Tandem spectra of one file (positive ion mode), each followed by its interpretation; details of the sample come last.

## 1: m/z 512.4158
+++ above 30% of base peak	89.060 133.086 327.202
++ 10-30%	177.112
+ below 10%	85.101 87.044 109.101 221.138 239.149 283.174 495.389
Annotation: C26H58NO8+; most likely C26H54O8 as [M+NH4]+. No structure assigned. Likely class: Organooxygen compounds. (p = 0.95). RT 10.5 min.
Fragment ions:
85.101: C6H13+
89.060: C4H9O2+
133.086: C6H13O3+
177.112: C8H17O4+
221.138: C10H21O5+
239.149: C10H23O6+
283.174: C12H27O7+
327.202: C14H31O8+
495.389: C26H55O8+ (NH3 lost)
Ranked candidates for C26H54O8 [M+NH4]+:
0.30 Dodecylheptaglycol, CCCCCCCCCCCCOCCOCCOCCOCCOCCOCCOCCO
0.05 CCCCCCCCCCC(C)OCCOCCOCCOCCOCCOCCOCCO (in silico)
0.65 not listed

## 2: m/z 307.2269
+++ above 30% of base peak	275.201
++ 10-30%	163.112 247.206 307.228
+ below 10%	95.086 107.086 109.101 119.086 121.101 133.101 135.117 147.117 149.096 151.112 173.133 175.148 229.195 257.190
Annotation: C19H31O3+; most likely C19H30O3 as [M+H]+. No structure assigned. (p = 0.92). RT 10.6 min.
Fragment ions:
107.086: C8H11+
121.101: C9H13+
135.117: C10H15+
147.117: C11H15+
149.096: C10H13O+
151.112: C10H15O+
163.112: C11H15O+
247.206: C17H27O+ (C2H4O2 lost)
257.190: C18H25O+ (CH6O2 lost)
275.201: C18H27O2+ (CH4O lost)
307.228: C19H31O3+ precursor

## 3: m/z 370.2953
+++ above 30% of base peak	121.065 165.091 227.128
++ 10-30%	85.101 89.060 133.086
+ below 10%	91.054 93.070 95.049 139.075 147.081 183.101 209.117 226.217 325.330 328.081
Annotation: C21H40NO4+; most likely C21H36O4 as [M+NH4]+. No structure assigned. Likely class: Phenol ethers. (p = 0.99). RT 10.6 min.
Fragment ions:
85.101: C6H13+
93.070: C7H9+
95.049: C6H7O+
121.065: C8H9O+
139.075: C8H11O2+
147.081: C10H11O+
165.091: C10H13O2+
227.128: C12H19O4+
Ranked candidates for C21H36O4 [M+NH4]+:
0.29 CCCCCCC(C)(C)c1ccc(OCCOCCOCCO)cc1
0.71 not listed

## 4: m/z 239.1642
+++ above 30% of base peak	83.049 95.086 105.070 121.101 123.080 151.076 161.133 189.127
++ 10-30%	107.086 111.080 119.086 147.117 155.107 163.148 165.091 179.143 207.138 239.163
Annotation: C14H23O3+; most likely C14H22O3 as [M+H]+. No structure assigned. (p = 0.83). RT 10.6 min.
Fragment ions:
83.049: C5H7O+
95.086: C7H11+
105.070: C8H9+
107.086: C8H11+
111.080: C7H11O+
119.086: C9H11+
121.101: C9H13+
123.080: C8H11O+
147.117: C11H15+ (C3H8O3 lost)
151.076: C9H11O2+ (C5H12O lost)
155.107: C9H15O2+ (C5H8O lost)
161.133: C12H17+ (C2H6O3 lost)
163.148: C12H19+ (C2H4O3 lost)
165.091: C10H13O2+ (C4H10O lost)
179.143: C12H19O+ (C2H4O2 lost)
189.127: C13H17O+ (CH6O2 lost)
207.138: C13H19O2+ (CH4O lost)
239.163: C14H23O3+ precursor

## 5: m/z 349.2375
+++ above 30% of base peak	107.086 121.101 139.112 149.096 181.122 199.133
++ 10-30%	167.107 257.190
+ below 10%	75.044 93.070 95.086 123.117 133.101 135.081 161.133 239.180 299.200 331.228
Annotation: Composition C21H33O4+; not identified further. (p = 1.00). RT 10.7 min.
Fragment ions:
75.044: C3H7O2+
93.070: C7H9+
95.086: C7H11+
107.086: C8H11+
121.101: C9H13+
123.117: C9H15+
133.101: C10H13+
135.081: C9H11O+
139.112: C9H15O+
149.096: C10H13O+
161.133: C12H17+
167.107: C10H15O2+
181.122: C11H17O2+
199.133: C11H19O3+
239.180: C18H23+
257.190: C18H25O+ (C3H8O3 lost)
299.200: C20H27O2+ (CH6O2 lost)

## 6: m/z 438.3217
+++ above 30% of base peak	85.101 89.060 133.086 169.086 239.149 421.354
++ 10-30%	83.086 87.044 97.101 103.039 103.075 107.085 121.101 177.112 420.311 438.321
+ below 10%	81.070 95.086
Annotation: Composition C25H44NO5+; not identified further. (p = 0.97). RT 10.7 min.
Fragment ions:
81.070: C6H9+
83.086: C6H11+
85.101: C6H13+
87.044: C4H7O2+
95.086: C7H11+
97.101: C7H13+
103.039: C4H7O3+
103.075: C5H11O2+
107.085: C8H11+
121.101: C9H13+
169.086: C9H13O3+
420.311: C25H42NO4+ (H2O lost)
438.321: C25H44NO5+ precursor

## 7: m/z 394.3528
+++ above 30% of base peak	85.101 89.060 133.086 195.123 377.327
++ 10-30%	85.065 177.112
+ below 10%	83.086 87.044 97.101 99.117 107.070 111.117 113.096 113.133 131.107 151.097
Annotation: C21H48NO5+; most likely C21H44O5 as [M+NH4]+. No structure assigned. Likely class: Organooxygen compounds. (p = 0.99). RT 10.7 min.
Fragment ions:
85.065: C5H9O+
85.101: C6H13+
87.044: C4H7O2+
97.101: C7H13+
99.117: C7H15+
107.070: C4H11O3+
111.117: C8H15+
113.096: C7H13O+
151.097: C6H15O4+
195.123: C8H19O5+
377.327: C21H45O5+ (NH3 lost)
Ranked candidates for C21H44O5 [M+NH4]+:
0.39 2-[2-[2-(2-tridecoxyethoxy)ethoxy]ethoxy]ethanol, CCCCCCCCCCCCCOCCOCCOCCOCCO
0.11 2-[2-[2-[2-(11-methyldodecoxy)ethoxy]ethoxy]ethoxy]ethanol, CC(C)CCCCCCCCCCOCCOCCOCCOCCO
0.03 CCCCCCCCCC(C)CCOCCOCCOCCOCCO (in silico)
0.47 not listed

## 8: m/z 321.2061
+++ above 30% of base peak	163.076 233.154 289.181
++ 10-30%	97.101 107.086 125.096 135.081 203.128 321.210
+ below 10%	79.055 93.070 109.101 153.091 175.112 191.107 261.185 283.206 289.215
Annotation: C19H29O4+; most likely C19H28O4 as [M+H]+. No structure assigned. (p = 0.97). RT 10.7 min.
Fragment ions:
79.055: C6H7+
93.070: C7H9+
97.101: C7H13+
107.086: C8H11+
109.101: C8H13+
125.096: C8H13O+
135.081: C9H11O+
153.091: C9H13O2+
163.076: C10H11O2+
175.112: C12H15O+
191.107: C12H15O2+
203.128: C10H19O4+
233.154: C15H21O2+ (C4H8O2 lost)
261.185: C17H25O2+ (C2H4O2 lost)
289.181: C18H25O3+ (CH4O lost)

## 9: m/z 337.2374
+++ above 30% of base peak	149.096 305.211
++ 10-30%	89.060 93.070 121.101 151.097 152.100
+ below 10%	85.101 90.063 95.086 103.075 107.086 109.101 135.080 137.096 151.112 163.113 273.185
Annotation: C20H33O4+; most likely C20H32O4 as [M+H]+. No structure assigned. (p = 0.94). RT 10.8 min.
Fragment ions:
85.101: C6H13+
93.070: C7H9+
95.086: C7H11+
103.075: C5H11O2+
107.086: C8H11+
109.101: C8H13+
121.101: C9H13+
135.080: C9H11O+
137.096: C9H13O+
149.096: C10H13O+
151.097: C6H15O4+
151.112: C10H15O+
163.113: C11H15O+
273.185: C18H25O2+ (C2H8O2 lost)
305.211: C19H29O3+ (CH4O lost)

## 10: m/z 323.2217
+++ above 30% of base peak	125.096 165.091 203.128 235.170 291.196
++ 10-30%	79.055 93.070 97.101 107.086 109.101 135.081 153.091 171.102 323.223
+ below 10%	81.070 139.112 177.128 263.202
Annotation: C19H31O4+; most likely C19H30O4 as [M+H]+. No structure assigned. (p = 0.88). RT 10.8 min.
Fragment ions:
79.055: C6H7+
81.070: C6H9+
93.070: C7H9+
97.101: C7H13+
107.086: C8H11+
109.101: C8H13+
125.096: C8H13O+
135.081: C9H11O+
139.112: C9H15O+
153.091: C9H13O2+
165.091: C10H13O2+
171.102: C9H15O3+
177.128: C12H17O+
203.128: C10H19O4+
235.170: C15H23O2+ (C4H8O2 lost)
263.202: C17H27O2+ (C2H4O2 lost)
291.196: C18H27O3+ (CH4O lost)
323.223: C19H31O4+ precursor

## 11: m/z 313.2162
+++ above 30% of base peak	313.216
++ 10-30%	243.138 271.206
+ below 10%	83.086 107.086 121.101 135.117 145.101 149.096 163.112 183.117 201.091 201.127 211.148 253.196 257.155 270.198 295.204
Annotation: Composition C21H29O2+; not identified further. (p = 1.00). RT 10.8 min.
Fragment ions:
83.086: C6H11+
107.086: C8H11+
121.101: C9H13+
135.117: C10H15+
145.101: C11H13+
149.096: C10H13O+
163.112: C11H15O+
183.117: C14H15+
201.091: C13H13O2+
201.127: C14H17O+
211.148: C16H19+
243.138: C16H19O2+ (C5H10 lost)
253.196: C19H25+ (C2H4O2 lost)
257.155: C17H21O2+ (C4H8 lost)
270.198: C19H26O+•
271.206: C19H27O+ (C2H2O lost)
313.216: C21H29O2+ precursor

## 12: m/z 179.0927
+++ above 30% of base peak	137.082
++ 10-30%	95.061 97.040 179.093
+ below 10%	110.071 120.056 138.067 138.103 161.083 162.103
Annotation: Composition C8H11N4O+; not identified further. (p = 0.96). RT 12.1 min.
Fragment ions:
95.061: C5H7N2+ (C3H4N2O lost)
97.040: C4H5N2O+ (C4H6N2 lost)
120.056: C6H6N3+ (C2H5NO lost)
137.082: C6H9N4+ (C2H2O lost)
179.093: C8H11N4O+ precursor

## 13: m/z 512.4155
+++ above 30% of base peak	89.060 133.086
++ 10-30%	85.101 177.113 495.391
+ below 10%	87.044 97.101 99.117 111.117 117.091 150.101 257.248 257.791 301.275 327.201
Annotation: Composition C26H58NO8+; not identified further. Likely class: Organooxygen compounds. (p = 0.99). RT 12.1 min.
Fragment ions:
85.101: C6H13+
87.044: C4H7O2+
89.060: C4H9O2+
97.101: C7H13+
117.091: C6H13O2+
133.086: C6H13O3+
177.113: C8H17O4+
257.248: C16H33O2+
327.201: C14H31O8+
495.391: C26H55O8+ (NH3 lost)

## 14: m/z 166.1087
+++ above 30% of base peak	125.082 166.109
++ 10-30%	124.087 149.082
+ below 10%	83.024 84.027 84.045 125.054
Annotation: Composition C7H12N5+; not identified further. (p = 1.00). RT 12.1 min.
Fragment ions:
124.087: C6H10N3+ (CH2N2 lost)
125.082: C5H9N4+ (C2H3N lost)
149.082: C7H9N4+ (NH3 lost)
166.109: C7H12N5+ precursor

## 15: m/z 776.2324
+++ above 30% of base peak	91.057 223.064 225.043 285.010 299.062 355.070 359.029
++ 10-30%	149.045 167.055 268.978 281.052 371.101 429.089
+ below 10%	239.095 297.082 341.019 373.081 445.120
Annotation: No annotation. RT 12.6 min.

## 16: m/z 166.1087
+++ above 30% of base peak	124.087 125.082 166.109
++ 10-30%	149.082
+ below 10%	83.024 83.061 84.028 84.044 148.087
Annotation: Composition C7H12N5+; not identified further. (p = 1.00). RT 12.7 min.
Fragment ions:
124.087: C6H10N3+ (CH2N2 lost)
125.082: C5H9N4+ (C2H3N lost)
149.082: C7H9N4+ (NH3 lost)
166.109: C7H12N5+ precursor

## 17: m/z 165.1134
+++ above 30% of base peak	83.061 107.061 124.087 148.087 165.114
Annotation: Composition C8H13N4+; not identified further. (p = 1.00). RT 13.0 min.
Fragment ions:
83.061: C4H7N2+ (C4H6N2 lost)
107.061: C6H7N2+ (C2H6N2 lost)
124.087: C6H10N3+ (C2H3N lost)
148.087: C8H10N3+ (NH3 lost)
165.114: C8H13N4+ precursor

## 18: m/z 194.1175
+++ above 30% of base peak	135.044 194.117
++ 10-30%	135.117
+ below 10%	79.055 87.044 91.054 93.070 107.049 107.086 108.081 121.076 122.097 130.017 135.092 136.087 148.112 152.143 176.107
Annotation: C11H16NO2+; most likely C11H15NO2 as [M+H]+. No structure assigned. (p = 0.71). RT 13.0 min.
Fragment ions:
87.044: C4H7O2+
93.070: C7H9+
107.049: C7H7O+ (C4H9NO lost)
107.086: C8H11+ (C3H5NO2 lost)
108.081: C7H10N+ (C4H6O2 lost)
122.097: C8H12N+ (C3H4O2 lost)
135.044: C8H7O2+ (C3H9N lost)
135.117: C10H15+ (CHNO2 lost)
148.112: C10H14N+ (CH2O2 lost)
176.107: C11H14NO+ (H2O lost)
194.117: C11H16NO2+ precursor

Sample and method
Source given for the study: Ocean Environmental Samples
MS platform: Q Exactive
Study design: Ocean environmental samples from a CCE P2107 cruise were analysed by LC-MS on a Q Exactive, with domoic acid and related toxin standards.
Method: Q Exactive
Setting: ocean, CCE P2107 cruise
Project: 220420 CCEP2107JA EnvMetabOrbi
